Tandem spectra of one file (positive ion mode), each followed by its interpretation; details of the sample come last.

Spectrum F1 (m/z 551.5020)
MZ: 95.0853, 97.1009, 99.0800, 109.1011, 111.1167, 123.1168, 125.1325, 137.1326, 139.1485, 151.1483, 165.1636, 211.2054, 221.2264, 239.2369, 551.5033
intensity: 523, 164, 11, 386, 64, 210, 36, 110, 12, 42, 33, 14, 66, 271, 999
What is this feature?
Composition C35H67O4+; not identified further. Class: Glycerolipids. (p = 1.00). RT = 28.3 min.
Peak assignments: 95.0853: C7H11+; 97.1009: C7H13+; 109.1011: C8H13+; 111.1167: C8H15+; 123.1168: C9H15+; 125.1325: C9H17+; 137.1326: C10H17+; 151.1483: C11H19+; 165.1636: C12H21+; 221.2264: C16H29+; 239.2369: C16H31O+; 551.5033: precursor

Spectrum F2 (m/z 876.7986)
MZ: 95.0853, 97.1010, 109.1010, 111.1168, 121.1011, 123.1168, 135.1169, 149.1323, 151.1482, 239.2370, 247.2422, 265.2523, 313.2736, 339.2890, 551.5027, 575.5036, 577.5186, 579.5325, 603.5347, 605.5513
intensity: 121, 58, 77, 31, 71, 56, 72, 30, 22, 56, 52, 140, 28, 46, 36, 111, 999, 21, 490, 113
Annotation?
Level 3: TG 52:2 | C55H102O6 | [M+NH4]+. Only the total of carbons and double bonds is known. RT = 28.3 min.
Peak assignments: 95.0853: C7H11+; 97.1010: C7H13+; 109.1010: C8H13+; 121.1011: C9H13+; 123.1168: C9H15+; 135.1169: C10H15+; 239.2370: C16H31O+; 247.2422: C18H31+; 265.2523: C18H33O+; 339.2890: C21H39O3+; 575.5036: C37H67O4+; 577.5186: C37H69O4+; 603.5347: C39H71O4+; 605.5513: C39H73O4+

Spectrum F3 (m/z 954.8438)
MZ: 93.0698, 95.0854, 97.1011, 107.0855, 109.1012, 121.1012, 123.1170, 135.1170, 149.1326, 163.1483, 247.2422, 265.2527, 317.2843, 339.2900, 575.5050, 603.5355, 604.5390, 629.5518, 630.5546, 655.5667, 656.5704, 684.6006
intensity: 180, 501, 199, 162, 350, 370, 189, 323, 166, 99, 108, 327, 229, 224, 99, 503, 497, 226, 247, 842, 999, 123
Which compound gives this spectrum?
triacylglycerol; TG 58:5; C61H108O6; [M+NH4]+. RT = 28.3 min.
Peak assignments: 93.0698: C7H9+; 95.0854: C7H11+; 97.1011: C7H13+; 107.0855: C8H11+; 109.1012: C8H13+; 121.1012: C9H13+; 123.1170: C9H15+; 135.1170: C10H15+; 149.1326: C11H17+; 163.1483: C12H19+; 247.2422: C18H31+; 265.2527: C18H33O+; 317.2843: C22H37O+; 339.2900: C21H39O3+; 575.5050: C37H67O4+; 603.5355: C39H71O4+; 629.5518: C41H73O4+; 655.5667: C43H75O4+

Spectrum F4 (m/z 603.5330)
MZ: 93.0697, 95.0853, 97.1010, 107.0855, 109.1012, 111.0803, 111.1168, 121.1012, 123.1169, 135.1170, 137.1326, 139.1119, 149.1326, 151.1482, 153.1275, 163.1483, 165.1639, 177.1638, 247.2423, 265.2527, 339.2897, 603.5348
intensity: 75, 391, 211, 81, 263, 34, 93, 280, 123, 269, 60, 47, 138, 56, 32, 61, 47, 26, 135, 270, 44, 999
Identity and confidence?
Composition C39H71O4+; not identified further. Class: Glycerolipids. (p = 1.00). RT = 28.4 min.
Peak assignments: 93.0697: C7H9+; 95.0853: C7H11+; 97.1010: C7H13+; 107.0855: C8H11+; 109.1012: C8H13+; 111.0803: C7H11O+; 111.1168: C8H15+; 121.1012: C9H13+; 123.1169: C9H15+; 135.1170: C10H15+; 137.1326: C10H17+; 139.1119: C9H15O+; 149.1326: C11H17+; 151.1482: C11H19+; 153.1275: C10H17O+; 163.1483: C12H19+; 165.1639: C12H21+; 177.1638: C13H21+; 247.2423: C18H31+; 265.2527: C18H33O+; 339.2897: C21H39O3+; 603.5348: precursor

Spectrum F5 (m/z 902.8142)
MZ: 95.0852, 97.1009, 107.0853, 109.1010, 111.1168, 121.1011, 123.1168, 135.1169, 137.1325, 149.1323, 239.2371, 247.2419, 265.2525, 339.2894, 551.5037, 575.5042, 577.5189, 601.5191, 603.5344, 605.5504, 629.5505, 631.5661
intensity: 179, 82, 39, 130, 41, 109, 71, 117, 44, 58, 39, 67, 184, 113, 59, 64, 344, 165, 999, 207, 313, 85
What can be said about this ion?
[M+NH4]+ of TG 54:3, C57H104O6 (rule-based lipid annotation). RT = 28.4 min.
Peak assignments: 95.0852: C7H11+; 97.1009: C7H13+; 109.1010: C8H13+; 111.1168: C8H15+; 121.1011: C9H13+; 123.1168: C9H15+; 135.1169: C10H15+; 137.1325: C10H17+; 149.1323: C11H17+; 247.2419: C18H31+; 265.2525: C18H33O+; 339.2894: C21H39O3+; 551.5037: C35H67O4+; 575.5042: C37H67O4+; 577.5189: C37H69O4+; 601.5191: C39H69O4+; 603.5344: C39H71O4+; 605.5504: C39H73O4+; 629.5505: C41H73O4+; 631.5661: C41H75O4+

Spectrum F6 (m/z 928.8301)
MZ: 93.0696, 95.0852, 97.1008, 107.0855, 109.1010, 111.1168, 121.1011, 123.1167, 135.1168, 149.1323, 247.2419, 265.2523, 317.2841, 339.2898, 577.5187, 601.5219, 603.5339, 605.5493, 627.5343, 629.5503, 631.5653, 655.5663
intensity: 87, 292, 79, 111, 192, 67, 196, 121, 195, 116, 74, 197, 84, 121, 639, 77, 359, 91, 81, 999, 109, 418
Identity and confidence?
[M+NH4]+ of TG 56:4, C59H106O6 (rule-based lipid annotation). Only the total of carbons and double bonds is known. RT = 28.4 min.
Peak assignments: 93.0696: C7H9+; 95.0852: C7H11+; 97.1008: C7H13+; 107.0855: C8H11+; 109.1010: C8H13+; 111.1168: C8H15+; 121.1011: C9H13+; 123.1167: C9H15+; 135.1168: C10H15+; 149.1323: C11H17+; 247.2419: C18H31+; 265.2523: C18H33O+; 317.2841: C22H37O+; 339.2898: C21H39O3+; 577.5187: C37H69O4+; 603.5339: C39H71O4+; 605.5493: C39H73O4+; 627.5343: C41H71O4+; 629.5503: C41H73O4+; 631.5653: C41H75O4+; 655.5663: C43H75O4+

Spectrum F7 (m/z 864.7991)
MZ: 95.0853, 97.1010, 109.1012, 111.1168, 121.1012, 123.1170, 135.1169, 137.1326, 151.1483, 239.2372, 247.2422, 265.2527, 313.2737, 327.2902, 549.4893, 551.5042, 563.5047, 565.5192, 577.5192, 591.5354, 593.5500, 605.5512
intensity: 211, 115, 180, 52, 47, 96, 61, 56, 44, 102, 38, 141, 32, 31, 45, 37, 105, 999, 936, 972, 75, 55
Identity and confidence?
Lipid: TG 51:1 (C54H102O6, [M+NH4]+). RT = 28.4 min.
Peak assignments: 95.0853: C7H11+; 97.1010: C7H13+; 109.1012: C8H13+; 111.1168: C8H15+; 121.1012: C9H13+; 123.1170: C9H15+; 135.1169: C10H15+; 137.1326: C10H17+; 151.1483: C11H19+; 239.2372: C16H31O+; 265.2527: C18H33O+; 549.4893: C35H65O4+; 563.5047: C36H67O4+; 565.5192: C36H69O4+; 577.5192: C37H69O4+; 591.5354: C38H71O4+; 593.5500: C38H73O4+; 605.5512: C39H73O4+

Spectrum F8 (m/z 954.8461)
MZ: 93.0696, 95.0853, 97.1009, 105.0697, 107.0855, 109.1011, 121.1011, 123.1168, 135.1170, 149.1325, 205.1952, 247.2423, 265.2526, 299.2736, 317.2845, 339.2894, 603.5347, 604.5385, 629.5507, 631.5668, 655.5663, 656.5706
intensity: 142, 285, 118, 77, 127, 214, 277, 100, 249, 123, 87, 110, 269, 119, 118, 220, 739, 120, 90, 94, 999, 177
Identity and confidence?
[M+NH4]+ of TG 58:5, C61H108O6 (rule-based lipid annotation). Sum composition; the individual chains are not resolved. RT = 28.4 min.
Peak assignments: 93.0696: C7H9+; 95.0853: C7H11+; 97.1009: C7H13+; 105.0697: C8H9+; 107.0855: C8H11+; 109.1011: C8H13+; 121.1011: C9H13+; 123.1168: C9H15+; 135.1170: C10H15+; 149.1325: C11H17+; 205.1952: C15H25+; 247.2423: C18H31+; 265.2526: C18H33O+; 299.2736: C22H35+; 317.2845: C22H37O+; 339.2894: C21H39O3+; 603.5347: C39H71O4+; 629.5507: C41H73O4+; 631.5668: C41H75O4+; 655.5663: C43H75O4+

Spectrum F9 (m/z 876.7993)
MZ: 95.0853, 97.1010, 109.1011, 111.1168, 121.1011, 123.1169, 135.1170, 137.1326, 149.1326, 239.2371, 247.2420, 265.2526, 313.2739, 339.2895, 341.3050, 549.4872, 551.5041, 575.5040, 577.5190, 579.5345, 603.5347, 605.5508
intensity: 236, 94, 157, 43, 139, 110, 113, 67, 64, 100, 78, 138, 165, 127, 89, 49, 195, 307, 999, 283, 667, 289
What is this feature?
Level 3: TG 52:2 | C55H102O6 | [M+NH4]+. Only the total of carbons and double bonds is known. RT = 28.5 min.
Peak assignments: 95.0853: C7H11+; 97.1010: C7H13+; 109.1011: C8H13+; 111.1168: C8H15+; 121.1011: C9H13+; 123.1169: C9H15+; 135.1170: C10H15+; 137.1326: C10H17+; 149.1326: C11H17+; 239.2371: C16H31O+; 247.2420: C18H31+; 265.2526: C18H33O+; 313.2739: C19H37O3+; 339.2895: C21H39O3+; 341.3050: C21H41O3+; 549.4872: C35H65O4+; 551.5041: C35H67O4+; 575.5040: C37H67O4+; 577.5190: C37H69O4+; 579.5345: C37H71O4+; 603.5347: C39H71O4+; 605.5508: C39H73O4+

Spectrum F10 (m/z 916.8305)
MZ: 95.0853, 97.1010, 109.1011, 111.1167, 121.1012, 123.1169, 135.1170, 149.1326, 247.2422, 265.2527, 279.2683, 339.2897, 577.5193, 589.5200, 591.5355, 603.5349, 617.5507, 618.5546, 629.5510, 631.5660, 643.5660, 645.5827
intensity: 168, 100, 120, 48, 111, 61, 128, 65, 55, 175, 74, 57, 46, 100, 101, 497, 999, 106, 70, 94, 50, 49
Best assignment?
Level 3: TG 55:3 | C58H106O6 | [M+NH4]+. Only the total of carbons and double bonds is known. RT = 28.5 min.
Peak assignments: 95.0853: C7H11+; 97.1010: C7H13+; 109.1011: C8H13+; 111.1167: C8H15+; 121.1012: C9H13+; 123.1169: C9H15+; 135.1170: C10H15+; 149.1326: C11H17+; 247.2422: C18H31+; 265.2527: C18H33O+; 279.2683: C19H35O+; 339.2897: C21H39O3+; 577.5193: C37H69O4+; 589.5200: C38H69O4+; 591.5355: C38H71O4+; 603.5349: C39H71O4+; 617.5507: C40H73O4+; 629.5510: C41H73O4+; 631.5660: C41H75O4+; 643.5660: C42H75O4+; 645.5827: C42H77O4+

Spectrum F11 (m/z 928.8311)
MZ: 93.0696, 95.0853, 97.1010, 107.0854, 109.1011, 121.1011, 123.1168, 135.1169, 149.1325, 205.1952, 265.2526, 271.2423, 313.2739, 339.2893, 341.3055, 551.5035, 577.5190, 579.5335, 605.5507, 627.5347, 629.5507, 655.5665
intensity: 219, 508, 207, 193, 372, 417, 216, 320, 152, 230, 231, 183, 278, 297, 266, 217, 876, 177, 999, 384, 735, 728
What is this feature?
Lipid: TG 56:4 (C59H106O6, [M+NH4]+). Only the total of carbons and double bonds is known. RT = 28.5 min.
Peak assignments: 93.0696: C7H9+; 95.0853: C7H11+; 97.1010: C7H13+; 107.0854: C8H11+; 109.1011: C8H13+; 121.1011: C9H13+; 123.1168: C9H15+; 135.1169: C10H15+; 149.1325: C11H17+; 205.1952: C15H25+; 265.2526: C18H33O+; 271.2423: C20H31+; 313.2739: C19H37O3+; 339.2893: C21H39O3+; 341.3055: C21H41O3+; 551.5035: C35H67O4+; 577.5190: C37H69O4+; 579.5335: C37H71O4+; 605.5507: C39H73O4+; 627.5347: C41H71O4+; 629.5507: C41H73O4+; 655.5665: C43H75O4+

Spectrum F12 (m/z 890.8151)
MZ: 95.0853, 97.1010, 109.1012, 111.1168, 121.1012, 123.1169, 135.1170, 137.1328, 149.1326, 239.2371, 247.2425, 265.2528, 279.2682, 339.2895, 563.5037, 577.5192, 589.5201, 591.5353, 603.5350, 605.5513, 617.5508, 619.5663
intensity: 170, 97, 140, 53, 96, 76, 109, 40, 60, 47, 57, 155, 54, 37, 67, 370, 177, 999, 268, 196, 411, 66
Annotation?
[M+NH4]+ of TG 53:2, C56H104O6 (rule-based lipid annotation). Sum composition; the individual chains are not resolved. RT = 28.5 min.
Peak assignments: 95.0853: C7H11+; 97.1010: C7H13+; 109.1012: C8H13+; 111.1168: C8H15+; 121.1012: C9H13+; 123.1169: C9H15+; 135.1170: C10H15+; 137.1328: C10H17+; 149.1326: C11H17+; 239.2371: C16H31O+; 247.2425: C18H31+; 265.2528: C18H33O+; 279.2682: C19H35O+; 563.5037: C36H67O4+; 577.5192: C37H69O4+; 589.5201: C38H69O4+; 591.5353: C38H71O4+; 603.5350: C39H71O4+; 605.5513: C39H73O4+; 617.5508: C40H73O4+; 619.5663: C40H75O4+

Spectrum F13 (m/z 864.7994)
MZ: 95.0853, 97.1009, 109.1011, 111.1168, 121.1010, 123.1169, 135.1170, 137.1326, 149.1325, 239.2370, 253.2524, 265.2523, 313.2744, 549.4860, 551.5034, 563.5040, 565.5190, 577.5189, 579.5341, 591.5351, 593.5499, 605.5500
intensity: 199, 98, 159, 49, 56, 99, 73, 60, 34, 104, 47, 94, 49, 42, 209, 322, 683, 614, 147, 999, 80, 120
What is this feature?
Lipid: TG 51:1 (C54H102O6, [M+NH4]+). RT = 28.5 min.
Peak assignments: 95.0853: C7H11+; 97.1009: C7H13+; 109.1011: C8H13+; 111.1168: C8H15+; 121.1010: C9H13+; 123.1169: C9H15+; 135.1170: C10H15+; 137.1326: C10H17+; 239.2370: C16H31O+; 253.2524: C17H33O+; 265.2523: C18H33O+; 313.2744: C19H37O3+; 549.4860: C35H65O4+; 551.5034: C35H67O4+; 563.5040: C36H67O4+; 565.5190: C36H69O4+; 577.5189: C37H69O4+; 579.5341: C37H71O4+; 591.5351: C38H71O4+; 593.5499: C38H73O4+; 605.5500: C39H73O4+

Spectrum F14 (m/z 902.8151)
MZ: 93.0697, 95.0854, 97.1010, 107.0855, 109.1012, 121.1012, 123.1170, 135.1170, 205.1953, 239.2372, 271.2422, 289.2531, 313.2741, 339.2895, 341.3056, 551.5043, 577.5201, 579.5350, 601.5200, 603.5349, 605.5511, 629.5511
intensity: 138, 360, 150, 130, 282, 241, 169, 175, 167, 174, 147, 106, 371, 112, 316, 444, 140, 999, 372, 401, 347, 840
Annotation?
triacylglycerol; TG 54:3; C57H104O6; [M+NH4]+. Only the total of carbons and double bonds is known. RT = 28.5 min.
Peak assignments: 93.0697: C7H9+; 95.0854: C7H11+; 97.1010: C7H13+; 107.0855: C8H11+; 109.1012: C8H13+; 121.1012: C9H13+; 123.1170: C9H15+; 135.1170: C10H15+; 205.1953: C15H25+; 239.2372: C16H31O+; 271.2422: C20H31+; 289.2531: C20H33O+; 313.2741: C19H37O3+; 339.2895: C21H39O3+; 341.3056: C21H41O3+; 551.5043: C35H67O4+; 577.5201: C37H69O4+; 579.5350: C37H71O4+; 601.5200: C39H69O4+; 603.5349: C39H71O4+; 605.5511: C39H73O4+; 629.5511: C41H73O4+

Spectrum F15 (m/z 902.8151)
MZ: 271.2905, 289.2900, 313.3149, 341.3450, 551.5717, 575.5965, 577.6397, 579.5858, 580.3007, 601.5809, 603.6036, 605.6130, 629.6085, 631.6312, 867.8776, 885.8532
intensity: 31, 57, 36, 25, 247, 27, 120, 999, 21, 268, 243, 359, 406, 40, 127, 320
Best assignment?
Composition C57H108NO6+; not identified further. Class: Glycerolipids. (p = 0.98). RT = 28.6 min.
Peak assignments: 579.5858: C42H75+; 601.5809: C40H75NO2+•; 629.6085: C39H81O5+

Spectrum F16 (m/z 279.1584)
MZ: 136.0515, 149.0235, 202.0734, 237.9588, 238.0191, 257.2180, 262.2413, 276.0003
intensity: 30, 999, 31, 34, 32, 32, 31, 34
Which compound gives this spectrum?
C16H23O4+; most likely C16H22O4 as [M+H]+. No structure assigned. Class: Benzene and substituted derivatives. (p = 0.95). RT = 28.6 min.
Structure candidates for C16H22O4 [M+H]+, most likely first: 0.29 Dibutyl phthalate, CCCCOC(=O)c1ccccc1C(=O)OCCCC; 0.07 Diisobutyl phthalate, CC(C)COC(=O)c1ccccc1C(=O)OCC(C)C; 0.05 Octyl hydrogen phthalate, CCCCCCCCOC(=O)c1ccccc1C(=O)O; 0.05 MEHP, CCCCC(CC)COC(=O)c1ccccc1C(=O)O; 0.54 something else
Peak assignments: 149.0235: C8H5O3+

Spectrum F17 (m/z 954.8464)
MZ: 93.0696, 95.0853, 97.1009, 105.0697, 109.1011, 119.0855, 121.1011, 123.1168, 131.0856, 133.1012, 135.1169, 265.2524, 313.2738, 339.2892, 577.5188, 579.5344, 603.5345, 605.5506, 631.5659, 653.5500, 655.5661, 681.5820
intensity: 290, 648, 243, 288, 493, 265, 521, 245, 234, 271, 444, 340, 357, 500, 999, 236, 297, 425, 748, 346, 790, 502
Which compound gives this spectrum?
Lipid: TG 58:5 (C61H108O6, [M+NH4]+). Only the total of carbons and double bonds is known. RT = 28.6 min.
Peak assignments: 93.0696: C7H9+; 95.0853: C7H11+; 97.1009: C7H13+; 105.0697: C8H9+; 109.1011: C8H13+; 119.0855: C9H11+; 121.1011: C9H13+; 123.1168: C9H15+; 131.0856: C10H11+; 133.1012: C10H13+; 135.1169: C10H15+; 265.2524: C18H33O+; 313.2738: C19H37O3+; 339.2892: C21H39O3+; 577.5188: C37H69O4+; 579.5344: C37H71O4+; 603.5345: C39H71O4+; 605.5506: C39H73O4+; 631.5659: C41H75O4+; 653.5500: C43H73O4+; 655.5661: C43H75O4+; 681.5820: C45H77O4+

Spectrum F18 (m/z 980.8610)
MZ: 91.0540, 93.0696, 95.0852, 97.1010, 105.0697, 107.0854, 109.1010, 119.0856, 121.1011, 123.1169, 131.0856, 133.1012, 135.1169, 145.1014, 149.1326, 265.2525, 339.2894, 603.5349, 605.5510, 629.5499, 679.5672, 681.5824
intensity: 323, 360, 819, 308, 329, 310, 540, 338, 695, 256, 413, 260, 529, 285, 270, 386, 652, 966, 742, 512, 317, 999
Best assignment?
Level 3: TG 60:6 | C63H110O6 | [M+NH4]+. Sum composition; the individual chains are not resolved. RT = 28.6 min.
Peak assignments: 91.0540: C7H7+; 93.0696: C7H9+; 95.0852: C7H11+; 97.1010: C7H13+; 105.0697: C8H9+; 107.0854: C8H11+; 109.1010: C8H13+; 119.0856: C9H11+; 121.1011: C9H13+; 123.1169: C9H15+; 131.0856: C10H11+; 133.1012: C10H13+; 135.1169: C10H15+; 145.1014: C11H13+; 149.1326: C11H17+; 265.2525: C18H33O+; 339.2894: C21H39O3+; 603.5349: C39H71O4+; 605.5510: C39H73O4+; 629.5499: C41H73O4+; 679.5672: C45H75O4+; 681.5824: C45H77O4+

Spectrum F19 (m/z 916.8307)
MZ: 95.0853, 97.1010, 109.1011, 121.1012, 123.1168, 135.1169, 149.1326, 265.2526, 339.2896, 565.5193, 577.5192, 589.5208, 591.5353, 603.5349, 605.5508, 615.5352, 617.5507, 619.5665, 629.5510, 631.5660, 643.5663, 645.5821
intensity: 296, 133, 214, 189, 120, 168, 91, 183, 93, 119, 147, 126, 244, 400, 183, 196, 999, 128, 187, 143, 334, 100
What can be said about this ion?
[M+NH4]+ of TG 55:3, C58H106O6 (rule-based lipid annotation). RT = 28.6 min.
Peak assignments: 95.0853: C7H11+; 97.1010: C7H13+; 109.1011: C8H13+; 121.1012: C9H13+; 123.1168: C9H15+; 135.1169: C10H15+; 149.1326: C11H17+; 265.2526: C18H33O+; 339.2896: C21H39O3+; 565.5193: C36H69O4+; 577.5192: C37H69O4+; 589.5208: C38H69O4+; 591.5353: C38H71O4+; 603.5349: C39H71O4+; 605.5508: C39H73O4+; 615.5352: C40H71O4+; 617.5507: C40H73O4+; 619.5665: C40H75O4+; 629.5510: C41H73O4+; 631.5660: C41H75O4+; 643.5663: C42H75O4+; 645.5821: C42H77O4+

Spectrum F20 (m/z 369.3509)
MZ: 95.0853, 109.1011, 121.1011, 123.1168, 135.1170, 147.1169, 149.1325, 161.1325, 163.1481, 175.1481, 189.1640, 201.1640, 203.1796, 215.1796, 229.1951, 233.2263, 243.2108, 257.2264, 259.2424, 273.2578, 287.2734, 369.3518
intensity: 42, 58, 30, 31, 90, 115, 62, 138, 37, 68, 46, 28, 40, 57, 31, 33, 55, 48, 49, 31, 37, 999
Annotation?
Composition C27H45+; not identified further. Class: Steroids and steroid derivatives. (p = 1.00). RT = 28.6 min.
Peak assignments: 95.0853: C7H11+; 109.1011: C8H13+; 121.1011: C9H13+; 123.1168: C9H15+; 135.1170: C10H15+; 147.1169: C11H15+; 149.1325: C11H17+; 161.1325: C12H17+; 163.1481: C12H19+; 175.1481: C13H19+; 189.1640: C14H21+; 201.1640: C15H21+; 203.1796: C15H23+; 215.1796: C16H23+; 229.1951: C17H25+; 233.2263: C17H29+; 243.2108: C18H27+; 257.2264: C19H29+; 259.2424: C19H31+; 273.2578: C20H33+; 287.2734: C21H35+; 369.3518: precursor

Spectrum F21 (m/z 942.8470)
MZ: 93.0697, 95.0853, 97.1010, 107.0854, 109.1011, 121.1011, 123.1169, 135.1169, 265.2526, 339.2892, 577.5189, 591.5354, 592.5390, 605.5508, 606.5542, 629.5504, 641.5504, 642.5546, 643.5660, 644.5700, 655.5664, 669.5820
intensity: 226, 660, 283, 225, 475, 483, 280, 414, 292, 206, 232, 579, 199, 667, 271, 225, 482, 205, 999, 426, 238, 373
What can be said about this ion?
Level 3: TG 57:4 | C60H108O6 | [M+NH4]+. RT = 28.7 min.
Peak assignments: 93.0697: C7H9+; 95.0853: C7H11+; 97.1010: C7H13+; 107.0854: C8H11+; 109.1011: C8H13+; 121.1011: C9H13+; 123.1169: C9H15+; 135.1169: C10H15+; 265.2526: C18H33O+; 339.2892: C21H39O3+; 577.5189: C37H69O4+; 591.5354: C38H71O4+; 605.5508: C39H73O4+; 629.5504: C41H73O4+; 641.5504: C42H73O4+; 643.5660: C42H75O4+; 655.5664: C43H75O4+; 669.5820: C44H77O4+

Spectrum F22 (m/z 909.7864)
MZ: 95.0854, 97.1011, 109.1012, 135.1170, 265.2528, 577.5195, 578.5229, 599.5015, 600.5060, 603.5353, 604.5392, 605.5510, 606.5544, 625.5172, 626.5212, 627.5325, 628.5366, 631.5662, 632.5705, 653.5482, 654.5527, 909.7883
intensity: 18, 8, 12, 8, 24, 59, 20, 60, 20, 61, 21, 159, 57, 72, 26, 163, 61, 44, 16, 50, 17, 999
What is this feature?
C57H106NaO6+; most likely C57H106O6 as [M+Na]+. No structure assigned. Class: Glycerolipids. (p = 0.96). RT = 28.7 min.
Peak assignments: 95.0854: C7H11+; 97.1011: C7H13+; 109.1012: C8H13+; 135.1170: C10H15+; 265.2528: C18H33O+; 577.5195: C37H69O4+; 603.5353: C39H71O4+; 605.5510: C39H73O4+; 625.5172: C39H70NaO4+; 631.5662: C41H75O4+; 653.5482: C41H74NaO4+; 909.7883: precursor

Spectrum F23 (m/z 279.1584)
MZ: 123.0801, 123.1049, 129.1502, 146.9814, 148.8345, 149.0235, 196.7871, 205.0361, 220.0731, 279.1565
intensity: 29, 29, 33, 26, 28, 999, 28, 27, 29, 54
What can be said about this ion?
C16H23O4+; most likely C16H22O4 as [M+H]+. No structure assigned. Class: Benzene and substituted derivatives. (p = 0.97). RT = 28.7 min.
Structure candidates for C16H22O4 [M+H]+, most likely first: 0.30 Dibutyl phthalate, CCCCOC(=O)c1ccccc1C(=O)OCCCC; 0.06 Diisobutyl phthalate, CC(C)COC(=O)c1ccccc1C(=O)OCC(C)C; 0.04 MEHP, CCCCC(CC)COC(=O)c1ccccc1C(=O)O; 0.04 Octyl hydrogen phthalate, CCCCCCCCOC(=O)c1ccccc1C(=O)O; 0.56 something else
Peak assignments: 149.0235: C8H5O3+; 279.1565: precursor

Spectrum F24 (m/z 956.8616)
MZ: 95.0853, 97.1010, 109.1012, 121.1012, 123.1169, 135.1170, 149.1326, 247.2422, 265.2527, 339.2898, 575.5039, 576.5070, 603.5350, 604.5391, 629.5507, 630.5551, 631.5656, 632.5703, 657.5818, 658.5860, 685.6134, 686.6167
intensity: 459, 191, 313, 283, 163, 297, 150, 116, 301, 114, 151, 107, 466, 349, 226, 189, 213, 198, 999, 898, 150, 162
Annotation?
triacylglycerol; TG 58:4; C61H110O6; [M+NH4]+. Only the total of carbons and double bonds is known. RT = 28.8 min.
Peak assignments: 95.0853: C7H11+; 97.1010: C7H13+; 109.1012: C8H13+; 121.1012: C9H13+; 123.1169: C9H15+; 135.1170: C10H15+; 149.1326: C11H17+; 247.2422: C18H31+; 265.2527: C18H33O+; 339.2898: C21H39O3+; 575.5039: C37H67O4+; 603.5350: C39H71O4+; 629.5507: C41H73O4+; 631.5656: C41H75O4+; 657.5818: C43H77O4+; 685.6134: C45H81O4+

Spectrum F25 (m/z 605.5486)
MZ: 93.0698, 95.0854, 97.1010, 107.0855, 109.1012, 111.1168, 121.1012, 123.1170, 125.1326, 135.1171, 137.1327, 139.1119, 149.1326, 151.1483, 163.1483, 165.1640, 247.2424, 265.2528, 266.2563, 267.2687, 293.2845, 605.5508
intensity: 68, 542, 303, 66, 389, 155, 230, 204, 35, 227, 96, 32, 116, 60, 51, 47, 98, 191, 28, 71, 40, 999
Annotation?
Composition C39H73O4+; not identified further. Class: Glycerolipids. (p = 0.96). RT = 28.8 min.
Peak assignments: 93.0698: C7H9+; 95.0854: C7H11+; 97.1010: C7H13+; 107.0855: C8H11+; 109.1012: C8H13+; 111.1168: C8H15+; 121.1012: C9H13+; 123.1170: C9H15+; 125.1326: C9H17+; 135.1171: C10H15+; 137.1327: C10H17+; 139.1119: C9H15O+; 149.1326: C11H17+; 151.1483: C11H19+; 163.1483: C12H19+; 165.1640: C12H21+; 247.2424: C18H31+; 265.2528: C18H33O+; 267.2687: C18H35O+; 293.2845: C20H37O+; 605.5508: precursor

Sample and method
Organism: Homo sapiens
Instrument: LTQ Orbitrap Velos
Preparation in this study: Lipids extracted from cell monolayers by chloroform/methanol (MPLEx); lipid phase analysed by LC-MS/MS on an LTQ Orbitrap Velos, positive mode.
Run details: method: lipidomics LC-MS/MS positive mode, LTQ Orbitrap Velos; treatment: mock infection (no virus); time: 24 h; material: hepatocarcinoma cell line cells; extract: chloroform/methanol lipid phase (MPLEx)
Title: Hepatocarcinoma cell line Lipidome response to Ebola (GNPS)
